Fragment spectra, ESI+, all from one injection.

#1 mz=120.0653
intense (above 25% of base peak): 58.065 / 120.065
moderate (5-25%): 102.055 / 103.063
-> Assigned ions: 102.055 C4H8NO2+, 58.065 C3H8N+. Composition C4H10NO3+; not identified further. RT = 120 s.
Chance of each structure for C4H9NO3 [M+H]+: 2-hydroxy-N,N-dimethyl-2-oxoethanamine oxide, C[N+](C)([O-])CC(=O)O (in silico) 0.07 | 2-[hydroxy(methyl)amino]propanoic acid, CC(C(=O)O)N(C)O (in silico) 0.04 | not listed 0.89

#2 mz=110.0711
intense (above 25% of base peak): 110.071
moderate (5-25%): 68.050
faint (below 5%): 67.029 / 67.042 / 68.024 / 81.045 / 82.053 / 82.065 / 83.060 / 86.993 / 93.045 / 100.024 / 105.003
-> Peaks explained: 93.045 C5H5N2+, 83.060 C4H7N2+, 81.045 C4H5N2+, 68.050 C4H6N+, 67.029 C3H3N2+. Composition C5H8N3+; not identified further. RT = 150 s

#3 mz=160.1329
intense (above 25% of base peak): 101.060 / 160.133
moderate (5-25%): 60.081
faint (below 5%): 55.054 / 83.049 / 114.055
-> Main product ions: 101.060 C5H9O2+, 83.049 C5H7O+, 60.081 C3H10N+, 55.054 C4H7+. Composition C8H18NO2+; not identified further. RT = 161 s

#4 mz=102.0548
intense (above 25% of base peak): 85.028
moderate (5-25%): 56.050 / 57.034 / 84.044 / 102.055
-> Peaks explained: 85.028 C4H5O2+, 84.044 C4H6NO+, 57.034 C3H5O+, 56.050 C3H6N+. Ion C4H8NO2+, likely [M+H]+ of C4H7NO2; structure open. RT = 161 s.
Chance of each structure for C4H7NO2 [M+H]+: Homoserine lactone, NC1CCOC1=O 0.13 | 4-aminooxolan-2-one, NC1COC(=O)C1 0.04 | Acetoacetamide, CC(=O)CC(N)=O 0.03 | 5-aminooxolan-2-one, NC1CCC(=O)O1 0.03 | not listed 0.77

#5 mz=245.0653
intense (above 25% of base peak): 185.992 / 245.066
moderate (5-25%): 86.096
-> Composition C7H15N2NaO4P+; not identified further. Another ion of the same compound would help confirm this. RT = 117 s

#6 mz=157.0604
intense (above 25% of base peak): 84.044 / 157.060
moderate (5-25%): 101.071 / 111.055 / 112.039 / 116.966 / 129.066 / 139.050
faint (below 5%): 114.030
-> Peaks explained: 111.055 C5H7N2O+, 84.044 C4H6NO+. Composition C6H9N2O3+; not identified further. RT = 143 s.
Chance of each structure for C6H10N2O4 [M+H-H2O]+: 2-amino-5-formamido-5-oxopentanoic acid, NC(CCC(=O)NC=O)C(=O)O 0.07 | 4-amino-5-formamido-5-oxopentanoic acid, NC(CCC(=O)O)C(=O)NC=O 0.06 | not listed 0.87

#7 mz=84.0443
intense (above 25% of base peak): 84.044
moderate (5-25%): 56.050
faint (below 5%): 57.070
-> Ion C4H6NO+, likely [M+H]+ of C4H5NO; structure open. RT = 128 s.
Chance of each structure for C4H5NO [M+H]+: 3-methylideneazetidin-2-one, C=C1CNC1=O 0.07 | allyl isocyanate, C=CCN=C=O 0.04 | 3-ethenylaziridin-2-one, C=CC1NC1=O 0.04 | not listed 0.85

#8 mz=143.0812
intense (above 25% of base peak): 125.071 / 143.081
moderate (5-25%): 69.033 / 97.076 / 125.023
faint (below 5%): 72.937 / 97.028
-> Fragment formulas: 125.071 C6H9N2O+, 97.076 C5H9N2+, 97.028 C5H5O2+, 69.033 C4H5O+. Ion C6H11N2O2+, likely [M+H]+ of C6H10N2O2; structure open. RT = 141 s.
Chance of each structure for C6H10N2O2 [M+H]+: [5-(hydrazinylmethyl)furan-2-yl]methanol, NNCc1ccc(CO)o1 0.10 | 1-(1-methylimidazol-4-yl)ethane-1,2-diol, Cn1cnc(C(O)CO)c1 0.09 | not listed 0.81

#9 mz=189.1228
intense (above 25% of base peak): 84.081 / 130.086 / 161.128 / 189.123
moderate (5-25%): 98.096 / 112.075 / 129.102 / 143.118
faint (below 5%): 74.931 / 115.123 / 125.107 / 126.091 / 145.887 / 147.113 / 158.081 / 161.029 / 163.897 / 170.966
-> Main product ions: 161.128 C7H17N2O2+, 143.118 C7H15N2O+, 130.086 C6H12NO2+, 129.102 C6H13N2O+, 98.096 C6H12N+, 84.081 C5H10N+. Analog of N2-Formyl Lysine (NCCCCC(N=CO)C(=O)O); mass difference +14.0157, +CH2. Ion C8H17N2O3+, neutral C8H16N2O3. The link is tentative. RT = 137 s

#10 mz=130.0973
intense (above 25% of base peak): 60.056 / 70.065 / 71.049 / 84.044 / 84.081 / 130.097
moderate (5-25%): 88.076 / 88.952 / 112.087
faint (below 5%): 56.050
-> Fragments: 88.076 C4H10NO+, 84.044 C4H6NO+, 71.049 C4H7O+, 70.065 C4H8N+. Composition C5H12N3O+; not identified further. RT = 156 s.
Chance of each structure for C5H11N3O [M+H]+: 4-guanidinobutanal, N=C(N)NCCCC=O 0.24 | 2-hydroxypyrrolidine-1-carboximidamide, N=C(N)N1CCCC1O 0.04 | not listed 0.72

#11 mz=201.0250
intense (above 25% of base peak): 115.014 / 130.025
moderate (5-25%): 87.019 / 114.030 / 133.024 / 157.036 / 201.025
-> Fragments: 157.036 C4H5N4O3+, 133.024 C3H5N2O4+, 130.025 C3H4N3O3+, 115.014 C3H3N2O3+, 114.030 C3H4N3O2+, 87.019 C2H3N2O2+. Ion C5H5N4O5+, likely [M+H]+ of C5H4N4O5; structure open. RT = 130 s

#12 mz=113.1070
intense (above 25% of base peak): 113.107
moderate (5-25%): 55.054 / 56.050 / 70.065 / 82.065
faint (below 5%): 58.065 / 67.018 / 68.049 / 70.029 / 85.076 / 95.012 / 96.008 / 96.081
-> Main product ions: 82.065 C5H8N+, 70.065 C4H8N+, 56.050 C3H6N+, 55.054 C4H7+. Ion C6H13N2+, likely [M+H]+ of C6H12N2; structure open. RT = 146 s

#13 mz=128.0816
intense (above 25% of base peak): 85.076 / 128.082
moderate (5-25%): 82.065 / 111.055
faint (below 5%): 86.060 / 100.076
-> Peaks explained: 111.055 C5H7N2O+, 86.060 C4H8NO+, 85.076 C4H9N2+. Composition C5H10N3O+; not identified further. RT = 138 s

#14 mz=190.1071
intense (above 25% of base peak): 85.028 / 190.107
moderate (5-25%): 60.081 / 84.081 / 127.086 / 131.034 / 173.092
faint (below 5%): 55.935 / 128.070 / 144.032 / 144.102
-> Assigned ions: 85.028 C4H5O2+, 84.081 C5H10N+, 60.081 C3H10N+. Composition C8H16NO4+; not identified further. RT = 119 s

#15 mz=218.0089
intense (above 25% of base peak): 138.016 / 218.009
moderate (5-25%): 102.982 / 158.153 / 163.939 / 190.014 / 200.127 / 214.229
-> Peaks explained: 190.014 C4H9NNaO4S+, 138.016 C4H5NNaO3+. Ion C5H9NNaO5S+, likely [M+Na]+ of C5H9NO5S; structure open. Likely class: Carboxylic acids and derivatives. RT = 127 s.
Chance of each structure for C5H9NO5S [M+Na]+: CS(=O)(=O)CC(NC=O)C(=O)O (in silico) 0.22 | not listed 0.78

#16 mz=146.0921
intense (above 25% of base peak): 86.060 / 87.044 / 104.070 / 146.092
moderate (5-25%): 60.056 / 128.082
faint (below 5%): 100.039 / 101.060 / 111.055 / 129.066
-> The precursor loses H2O (water) to 128.082. Putatively 4-guanidinobutanoic acid (C5H11N3O2, [M+H]+): NC(N)=NCCCC(=O)O. RT = 161 s

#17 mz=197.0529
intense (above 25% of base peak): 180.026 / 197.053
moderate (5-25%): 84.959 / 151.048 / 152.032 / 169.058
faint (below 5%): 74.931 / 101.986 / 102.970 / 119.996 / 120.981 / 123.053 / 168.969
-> Main product ions: 180.026 C6H7NNaO4+, 152.032 C5H7NNaO3+, 151.048 C5H8N2NaO2+. Ion C6H10N2NaO4+, likely [M+Na]+ of C6H10N2O4; structure open. RT = 139 s.
Chance of each structure for C6H10N2O4 [M+Na]+: 5-amino-2-formamido-5-oxopentanoic acid, NC(=O)CCC(NC=O)C(=O)O (in silico) 0.20 | 4,4-diformamidobutanoic acid, O=CNC(CCC(=O)O)NC=O 0.04 | not listed 0.76

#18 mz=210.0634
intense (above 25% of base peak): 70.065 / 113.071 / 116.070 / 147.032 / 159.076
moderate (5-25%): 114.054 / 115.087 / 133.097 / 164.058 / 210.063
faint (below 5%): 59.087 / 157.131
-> Main product ions: 159.076 C6H11N2O3+, 147.032 C5H8ClN2O+, 116.070 C5H10NO2+, 113.071 C5H9N2O+. Ion C6H13ClN3O3+, likely [M+H]+ of C6H12ClN3O3; structure open. RT = 147 s.
Chance of each structure for C6H12ClN3O3 [M+H]+: NC(CCCNC(=O)NCl)C(=O)O (in silico) 0.23 | not listed 0.77

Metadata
Source: Homo sapiens
Material: plasma
Method: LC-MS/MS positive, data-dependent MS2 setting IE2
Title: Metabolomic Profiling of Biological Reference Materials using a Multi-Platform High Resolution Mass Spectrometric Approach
